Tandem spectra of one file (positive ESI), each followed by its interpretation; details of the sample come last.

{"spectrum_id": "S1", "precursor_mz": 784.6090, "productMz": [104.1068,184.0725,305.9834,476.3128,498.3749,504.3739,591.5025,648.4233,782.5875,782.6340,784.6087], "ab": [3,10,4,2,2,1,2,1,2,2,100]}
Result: No confident match or formula. Eluted at 556 s.

{"spectrum_id": "S2", "precursor_mz": 566.5511, "charge_state": "1+", "productMz": [104.1064,155.0092,184.0734,252.2700,254.2942,264.2668,270.2803,282.2802,283.2823,284.2963,300.2908,301.2941,302.2982,310.3092,311.3213,312.2995,369.3374,383.3547,518.5320,530.5330,548.5424,550.5522,563.3271,564.4437,566.5496], "ab": [11,5,15,6,4,7,14,87,21,7,100,24,6,28,5,6,4,14,7,8,15,8,5,4,35], "label": ["C5H14NO+","","","C17H34N+","","","C17H36NO+","C18H36NO+","","C18H38NO+","C18H38NO2+","","","","","","C23H45O3+","","C35H68NO+ loss of CH4O2","","C36H70NO2+ loss of H2O","","","","C36H72NO3+ (precursor)"]}
Result: The ion is C36H72NO3+. (p = 1.00). Eluted at 561 s.

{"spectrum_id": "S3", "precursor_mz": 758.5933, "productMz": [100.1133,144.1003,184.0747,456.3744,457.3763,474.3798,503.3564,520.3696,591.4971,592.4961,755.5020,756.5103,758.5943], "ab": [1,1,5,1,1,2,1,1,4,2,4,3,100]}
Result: Unassigned. Eluted at 552 s.

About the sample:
Species: Kyphosus
Instrument: maXis
Study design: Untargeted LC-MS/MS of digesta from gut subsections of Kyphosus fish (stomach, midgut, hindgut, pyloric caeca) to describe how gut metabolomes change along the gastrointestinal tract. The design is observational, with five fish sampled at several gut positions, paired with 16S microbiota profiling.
Method: polar C18, ESI positive, DDA, maXis HD
Gut section: midgut 1
Extract: 50% MeOH/H2O
Material: gut digesta
Study: Fishgut Samples from Kona June 2019
